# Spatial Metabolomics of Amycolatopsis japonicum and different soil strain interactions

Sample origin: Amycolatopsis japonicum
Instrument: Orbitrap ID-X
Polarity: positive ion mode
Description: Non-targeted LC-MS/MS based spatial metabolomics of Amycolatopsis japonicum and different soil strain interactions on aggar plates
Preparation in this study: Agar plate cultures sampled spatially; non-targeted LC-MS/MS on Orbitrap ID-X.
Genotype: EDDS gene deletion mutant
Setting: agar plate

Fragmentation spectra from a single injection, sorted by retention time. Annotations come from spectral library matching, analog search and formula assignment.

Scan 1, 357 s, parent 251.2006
55.0541=216 <C4H7+>
67.0540=944 <C5H7+>
69.0697=117 <C5H9+>
79.0540=196 <C6H7+>
81.0696=775 <C6H9+>
83.0853=102 <C6H11+>
93.0696=254 <C7H9+>
95.0853=999 <C7H11+>
105.0698=69 <C8H9+>
107.0854=137 <C8H11+>
109.1010=578 <C8H13+>
121.1011=105 <C9H13+>
123.1165=136 <C9H15+>
135.1165=64 <C10H15+>
Call: Ion formula C16H27O2+; adduct and structure open. Likely class: Fatty Acyls.

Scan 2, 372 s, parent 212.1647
55.0540=999 <C4H7+>
57.0697=365 <C4H9+>
67.0540=397 <C5H7+>
69.0696=881 <C5H9+>
70.0649=299 <C4H8N+>
79.0540=288 <C6H7+>
81.0696=691 <C6H9+>
83.0853=671 <C6H11+>
93.0696=583 <C7H9+>
95.0852=291 <C7H11+>
97.0645=231 <C6H9O+>
107.0854=417 <C8H11+>
149.1323=300 <C11H17+ loss of CH5NO2>
166.1592=333 <C11H20N+ loss of CH2O2>
Call: Ion formula C12H22NO2+; adduct and structure open.
Chance of each structure: 12-amino-12-oxododecanoic acid, NC(=O)CCCCCCCCCCC(=O)O as [M+H-H2O]+ (in silico) 0.06; azacyclotridecane-2,13-dione, O=C1CCCCCCCCCCC(=O)N1 as [M+H]+ 0.06; something else 0.88

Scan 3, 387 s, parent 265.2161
55.0541=207 <C4H7+>
67.0540=906 <C5H7+>
69.0696=175 <C5H9+>
79.0540=157 <C6H7+>
81.0696=999 <C6H9+>
91.0543=93 <C7H7+>
93.0696=294 <C7H9+>
95.0853=939 <C7H11+>
107.0851=134 <C8H11+>
109.1010=591 <C8H13+>
121.1011=118 <C9H13+>
123.1165=181 <C9H15+>
133.1009=90 <C10H13+>
135.1166=116 <C10H15+>
Call: Ion formula C17H29O2+; adduct and structure open. Likely class: Fatty Acyls.

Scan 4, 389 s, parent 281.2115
67.0540=351 <C5H7+>
79.0540=55 <C6H7+>
81.0697=199 <C6H9+>
83.0851=46 <C6H11+>
88.1111=41
93.0699=97 <C7H9+>
95.0854=311 <C7H11+>
107.0854=62 <C8H11+>
109.1011=999 <C8H13+>
121.1009=91 <C9H13+>
123.1168=63 <C9H15+>
133.1011=56 <C10H13+>
135.1171=109 <C10H15+>
Call: Ion formula C17H29O3+; adduct and structure open.

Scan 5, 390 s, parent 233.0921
107.0493=79 <C7H7O+>
159.0549=114 <C9H7N2O+ loss of C3H6O2>
187.0502=165 <C10H7N2O2+ loss of C2H6O>
205.0609=595 <C10H9N2O3+ loss of C2H4>
233.0925=999 <C12H13N2O3+ (precursor)>
Call: [M+H]+ of C12H12N2O3: nalidixic acid, CCn1cc(C(=O)O)c(=O)c2ccc(C)nc21. Likely class: Diazanaphthalenes.
Chance of each structure for C12H12N2O3 [M+H]+: nalidixic acid, CCn1cc(C(=O)O)c(=O)c2ccc(C)nc21 0.92; something else 0.08

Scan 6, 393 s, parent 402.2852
84.0442=999 <C4H6NO+>
96.0442=634 <C5H6NO+>
126.0548=821 <C6H8NO2+>
144.0655=300 <C6H10NO3+>
162.0760=44 <C6H12NO4+>
306.2434=244 <C19H32NO2+ loss of C2H8O4>
318.2433=99 <C20H32NO2+ loss of CH8O4>
Call: Ion formula C21H40NO6+; adduct and structure open. Likely class: Organooxygen compounds.

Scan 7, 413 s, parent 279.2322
67.0540=845 <C5H7+>
69.0697=258 <C5H9+>
79.0540=227 <C6H7+>
81.0696=999 <C6H9+>
93.0697=293 <C7H9+>
95.0853=851 <C7H11+>
105.0696=101 <C8H9+>
107.0853=221 <C8H11+>
109.1010=435 <C8H13+>
121.1010=241 <C9H13+>
123.1167=153 <C9H15+>
135.1168=142 <C10H15+>
147.1169=92 <C11H15+>
219.0573=303
Call: Ion formula C18H31O2+; adduct and structure open. Likely class: Fatty Acyls.

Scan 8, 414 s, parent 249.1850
55.0541=289 <C4H7+>
67.0540=324 <C5H7+>
79.0541=743 <C6H7+>
81.0697=777 <C6H9+>
83.0853=228 <C6H11+>
91.0540=429 <C7H7+>
93.0697=999 <C7H9+>
95.0854=641 <C7H11+>
105.0699=342 <C8H9+>
107.0854=659 <C8H11+>
119.0855=260 <C9H11+>
121.1011=469 <C9H13+>
135.1169=403 <C10H15+>
147.1168=205 <C11H15+>
Call: Ion formula C16H25O2+; adduct and structure open.

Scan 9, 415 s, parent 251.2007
55.0540=164 <C4H7+>
67.0539=515 <C5H7+>
69.0696=96 <C5H9+>
79.0539=142 <C6H7+>
81.0695=864 <C6H9+>
83.0852=91 <C6H11+>
91.0539=83 <C7H7+>
93.0696=257 <C7H9+>
95.0853=999 <C7H11+>
107.0852=110 <C8H11+>
109.1009=349 <C8H13+>
121.1010=128 <C9H13+>
133.1011=74 <C10H13+>
135.1164=85 <C10H15+>
Call: Ion formula C16H27O2+; adduct and structure open. Likely class: Fatty Acyls.

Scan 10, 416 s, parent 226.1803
55.0540=999 <C4H7+>
57.0697=356 <C4H9+>
67.0540=299 <C5H7+>
69.0696=485 <C5H9+>
79.0540=305 <C6H7+>
81.0696=706 <C6H9+>
83.0852=524 <C6H11+>
93.0696=281 <C7H9+>
95.0852=498 <C7H11+>
97.1009=240 <C7H13+>
107.0853=260 <C8H11+>
121.1011=230 <C9H13+>
163.1480=278 <C12H19+ loss of CH5NO2>
180.1747=342 <C12H22N+ loss of CH2O2>
Call: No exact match. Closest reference: FA 13:1;O2 ([M+H-H2O]+ 227.1642), shifted by -0.9840 (+HN -O). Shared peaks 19, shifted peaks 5. Ion formula C13H24NO2+. Suggests O replaced by NH (such as acid to amide). The formula is firmer than the structure.

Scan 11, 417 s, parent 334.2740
91.0539=999 <C7H7+>
242.2118=229 <C14H28NO2+ loss of C7H8>
334.2744=256 <C21H36NO2+ (precursor)>
Call: Ion formula C21H36NO2+; adduct and structure open.
Chance of each structure: benzyl-(2-decoxy-2-oxoethyl)-dimethylazanium, CCCCCCCCCCOC(=O)C[N+](C)(C)Cc1ccccc1 as [M]+ 0.40; benzyl N-tridecylcarbamate, CCCCCCCCCCCCCNC(=O)OCc1ccccc1 as [M+H]+ 0.14; benzyl-dimethyl-(3-nonoxy-3-oxopropyl)azanium, CCCCCCCCCOC(=O)CC[N+](C)(C)Cc1ccccc1 as [M]+ 0.05; something else 0.41

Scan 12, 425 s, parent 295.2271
67.0539=511 <C5H7+>
79.0540=138 <C6H7+>
81.0695=570 <C6H9+>
83.0852=170 <C6H11+>
93.0695=270 <C7H9+>
95.0852=461 <C7H11+>
105.0694=127 <C8H9+>
107.0850=190 <C8H11+>
109.1008=999 <C8H13+>
121.1009=139 <C9H13+>
123.1165=425 <C9H15+>
133.1009=174 <C10H13+>
135.1165=235 <C10H15+>
149.1325=140 <C11H17+>
Call: Ion formula C18H31O3+; adduct and structure open.

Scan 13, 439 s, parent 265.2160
55.0545=95 <C4H7+>
67.0545=367 <C5H7+>
69.0701=76 <C5H9+>
79.0546=55 <C6H7+>
81.0702=575 <C6H9+>
83.0859=44 <C6H11+>
93.0704=101 <C7H9+>
95.0860=999 <C7H11+>
107.0863=58 <C8H11+>
109.1017=443 <C8H13+>
121.1020=60 <C9H13+>
123.1175=106 <C9H15+>
Call: Ion formula C17H29O2+; adduct and structure open. Likely class: Fatty Acyls.

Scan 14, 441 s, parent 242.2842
57.0696=88
58.0648=67
95.0847=44
100.1116=303 <C6H14N+>
130.1586=98 <C8H20N+>
142.1587=911 <C9H20N+>
182.1903=40
184.2057=122 <C12H26N+ loss of C4H10>
186.2214=289 <C12H28N+ loss of C4H8>
242.2842=999 <C16H36N+ (precursor)>
Call: [M]+, C16H36N, CCCC[N+](CCCC)(CCCC)CCCC, Tetrabutylammonium [level 2] A positional isomer or stereoisomer could give the same spectrum.

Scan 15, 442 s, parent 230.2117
55.0541=171 <C4H7+>
57.0698=57 <C4H9+>
69.0697=117 <C5H9+>
83.0853=82 <C6H11+>
97.1010=88 <C7H13+>
170.1903=999 <C11H24N+ loss of C2H4O2>
Call: C13H28NO2+; most likely C13H27NO2 as [M+H]+. No structure assigned. Likely class: Carboxylic acids and derivatives.

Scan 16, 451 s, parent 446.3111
69.0695=72 <C5H9+>
81.0695=105 <C6H9+>
83.0856=55 <C6H11+>
84.0441=374 <C4H6NO+>
88.0390=775 <C3H6NO2+>
102.0549=132 <C4H8NO2+>
112.0393=104 <C5H6NO2+>
130.0497=999 <C5H8NO3+>
148.0604=515 <C5H10NO4+>
272.1850=57 <C14H26NO4+>
298.2721=68
382.3001=54
428.3012=147 <C23H42NO6+ loss of H2O>
446.3115=276 <C23H44NO7+ (precursor)>
Call: C23H44NO7+; most likely C23H43NO7 as [M+H]+. No structure assigned. Likely class: Carboxylic acids and derivatives.
Chance of each structure for C23H43NO7 [M+H]+: CCCCCCC(O)CCCCCCCCC(O)CC(=O)NC(CCC(=O)O)C(=O)O (in silico) 0.05; CCCCCC(OC(=O)CCC(N)C(=O)O)C(O)CCCCCCCCCCC(=O)O 0.05; something else 0.90

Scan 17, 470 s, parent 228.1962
55.0541=587 <C4H7+>
57.0698=69 <C4H9+>
67.0540=485 <C5H7+>
69.0696=209 <C5H9+>
81.0696=553 <C6H9+>
83.0853=236 <C6H11+>
93.0698=110 <C7H9+>
95.0853=999 <C7H11+>
97.1009=126 <C7H13+>
107.0851=68 <C8H11+>
109.1009=396 <C8H13+>
119.0851=81 <C9H11+>
133.1012=68 <C10H13+ loss of C3H13NO2>
175.1487=81 <C13H19+ loss of 2 H2O + NH3>
Call: Ion formula C13H26NO2+; adduct and structure open.

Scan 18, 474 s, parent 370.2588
69.0694=51 <C5H9+>
81.0695=71 <C6H9+>
84.0442=614 <C4H6NO+>
86.0966=51 <C5H12N+>
95.0854=46 <C7H11+>
102.0547=256 <C4H8NO2+>
109.1010=51 <C8H13+>
121.0646=44 <C8H9O+>
123.1170=51 <C9H15+>
130.0497=999 <C5H8NO3+>
135.1171=50 <C10H15+>
143.0815=197
148.0604=893 <C5H10NO4+>
211.1440=109
Call: C20H36NO5+; most likely C20H35NO5 as [M+H]+. No structure assigned. Likely class: Carboxylic acids and derivatives.

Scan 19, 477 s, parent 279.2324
67.0540=459 <C5H7+>
69.0695=114 <C5H9+>
79.0540=119 <C6H7+>
81.0696=863 <C6H9+>
83.0851=75 <C6H11+>
93.0697=133 <C7H9+>
95.0853=999 <C7H11+>
107.0852=93 <C8H11+>
109.1010=372 <C8H13+>
121.1010=163 <C9H13+>
123.1165=108 <C9H15+>
135.1167=105 <C10H15+>
149.0236=56
219.0570=324
Call: Ion formula C18H31O2+; adduct and structure open. Likely class: Fatty Acyls.

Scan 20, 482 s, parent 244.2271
55.0539=119 <C4H7+>
57.0696=72 <C4H9+>
69.0695=143 <C5H9+>
83.0851=77 <C6H11+>
97.1008=50 <C7H13+>
184.2059=999 <C12H26N+ loss of C2H4O2>
Call: C14H30NO2+; most likely C14H29NO2 as [M+H]+. No structure assigned.

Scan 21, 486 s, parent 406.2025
94.0655=93 <C6H8N+>
119.0601=109 <C7H7N2+>
195.0918=162 <C13H11N2+>
212.1185=999 <C13H14N3+>
313.1453=55 <C20H17N4+ loss of C6H7N>
406.2045=88 <C26H24N5+ (precursor)>
Call: Ion formula C26H24N5+; adduct and structure open. Likely class: Benzene and substituted derivatives.

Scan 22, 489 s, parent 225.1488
55.0541=64 <C4H7+>
57.0697=322 <C4H9+>
67.0539=72 <C5H7+>
69.0696=80 <C5H9+>
81.0697=209 <C6H9+>
84.0442=254
85.0646=53 <C5H9O+>
86.0599=205
95.0858=117 <C7H11+>
97.0647=59 <C6H9O+>
100.1119=85
109.0650=107 <C7H9O+>
127.9711=49
225.1489=999 <C13H21O3+ (precursor)>
Call: C13H21O3+; most likely C13H20O3 as [M+H]+. No structure assigned. Likely class: Pyrans.

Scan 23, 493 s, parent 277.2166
67.0539=373 <C5H7+>
79.0539=571 <C6H7+>
81.0696=669 <C6H9+>
91.0540=287 <C7H7+>
93.0696=976 <C7H9+>
95.0852=621 <C7H11+>
105.0696=232 <C8H9+>
107.0853=688 <C8H11+>
109.1009=222 <C8H13+>
121.1010=650 <C9H13+>
133.1010=190 <C10H13+>
135.1167=999 <C10H15+>
149.1324=240 <C11H17+>
277.2168=221 <C18H29O2+ (precursor)>
Call: Ion formula C18H29O2+; adduct and structure open.

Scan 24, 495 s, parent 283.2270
67.0540=518 <C5H7+>
69.0696=271 <C5H9+>
79.0541=173 <C6H7+>
81.0696=813 <C6H9+>
83.0854=149 <C6H11+>
89.0597=164
93.0696=228 <C7H9+>
95.0853=999 <C7H11+>
109.1009=608 <C8H13+>
121.1009=124 <C9H13+>
123.1165=159 <C9H15+>
135.1169=212 <C10H15+>
149.1323=155 <C11H17+>
283.2253=95 <C17H31O3+ (precursor)>
Call: Ion formula C17H31O3+; adduct and structure open.

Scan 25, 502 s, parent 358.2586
67.0540=49 <C5H7+>
84.0440=490 <C4H6NO+>
96.0441=654 <C5H6NO+>
98.0599=54 <C5H8NO+>
109.0279=53 <C6H5O2+>
126.0546=619 <C6H8NO2+>
144.0654=999 <C6H10NO3+>
177.1920=46
280.2269=47 <C17H30NO2+ loss of C2H6O3>
292.2272=119 <C18H30NO2+ loss of CH6O3>
323.7767=45
Call: Ion formula C19H36NO5+; adduct and structure open.

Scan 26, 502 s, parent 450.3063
84.0441=999 <C4H6NO+>
96.0441=404 <C5H6NO+>
98.0601=48 <C5H8NO+>
126.0547=666 <C6H8NO2+>
144.0655=940 <C6H10NO3+>
201.1952=45
280.2275=413
292.2278=247
340.2494=165
358.2592=296 <C19H36NO5+ loss of C3H8O3>
Call: C22H44NO8+; most likely C22H43NO8 as [M+H]+. No structure assigned. Likely class: Organooxygen compounds.
Chance of each structure for C22H43NO8 [M+H]+: CCCCCCCCCCCCC(=O)NC1C(OCC(O)CO)OC(CO)C(O)C1O (in silico) 0.11; something else 0.89

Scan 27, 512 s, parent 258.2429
55.0540=104 <C4H7+>
57.0696=94 <C4H9+>
69.0695=135 <C5H9+>
83.0851=80 <C6H11+>
97.1008=50 <C7H13+>
198.2215=999 <C13H28N+ loss of C2H4O2>
Call: C15H32NO2+; most likely C15H31NO2 as [M+H]+. No structure assigned. Likely class: Carboxylic acids and derivatives.
Chance of each structure for C15H31NO2 [M+H]+: 3-(dodecylamino)propanoic acid, CCCCCCCCCCCCNCCC(=O)O 0.51; something else 0.49

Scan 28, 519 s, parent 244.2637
57.0698=957 <C4H9+>
62.0599=999 <C2H8NO+>
71.0854=298 <C5H11+>
85.1010=97 <C6H13+>
244.2636=583 <C15H34NO+ (precursor)>
Call: C15H34NO+; most likely C15H33NO as [M+H]+. No structure assigned.
Chance of each structure for C15H33NO [M+H]+: 2-(tridecan-2-ylamino)ethanol, CCCCCCCCCCCC(C)NCCO 0.16; something else 0.84

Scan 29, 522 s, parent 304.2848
58.0648=431 <C3H8N+>
60.0441=76 <C2H6NO+>
71.0851=180 <C5H11+>
74.0596=557 <C3H8NO+>
85.1007=75 <C6H13+>
86.0596=114 <C4H8NO+>
118.0859=167 <C5H12NO2+>
122.0807=999 <C4H12NO3+>
304.2847=263 <C17H38NO3+ (precursor)>
Call: Ion formula C17H38NO3+; adduct and structure open.

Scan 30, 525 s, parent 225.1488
55.0540=123 <C4H7+>
57.0698=66 <C4H9+>
67.0540=165 <C5H7+>
68.0491=54
69.0699=77 <C5H9+>
81.0696=104 <C6H9+>
83.0125=93 <C4H3O2+>
84.0441=119
86.0597=126
95.0490=64 <C6H7O+>
95.0853=125 <C7H11+>
109.1009=126 <C8H13+>
140.0468=81 <C7H8O3+•>
225.1487=999 <C13H21O3+ (precursor)>
Call: C13H21O3+; most likely C13H20O3 as [M+H]+. No structure assigned.

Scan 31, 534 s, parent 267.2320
55.0541=959 <C4H7+>
57.0697=200 <C4H9+>
67.0541=312 <C5H7+>
69.0697=999 <C5H9+>
81.0696=453 <C6H9+>
83.0853=485 <C6H11+>
93.0696=131 <C7H9+>
95.0853=620 <C7H11+>
97.1010=363 <C7H13+>
107.0490=187
109.1010=291 <C8H13+>
119.0856=132 <C9H11+>
123.0794=152 <C8H11O+>
133.1011=126 <C10H13+>
Call: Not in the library, but it fragments like FA 16:1 offset by +12.0000 = +C. 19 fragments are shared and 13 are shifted. That gives C17H30O2 ([M+H]+). The link is tentative.

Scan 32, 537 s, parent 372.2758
84.0441=490 <C4H6NO+>
89.0595=58
96.0441=614 <C5H6NO+>
98.0598=100 <C5H8NO+>
109.0280=51 <C6H5O2+>
126.0548=651 <C6H8NO2+>
144.0656=999 <C6H10NO3+>
150.1493=44
251.7895=43
306.2442=111
372.2768=46 <C20H38NO5+ (precursor)>
Call: Ion formula C20H38NO5+; adduct and structure open. Likely class: Organooxygen compounds.

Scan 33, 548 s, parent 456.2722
69.0445=55
69.0697=56 <C5H9+>
75.0438=46 <C3H7O2+>
83.0852=47 <C6H11+>
89.0597=84 <C4H9O2+>
98.9841=165 <H4O4P+>
155.0102=999 <C3H8O5P+>
173.0213=86 <C3H10O6P+>
315.2538=778
395.2233=78
Call: Ion formula C20H43NO8P+; adduct and structure open. Likely class: Glycerophospholipids.
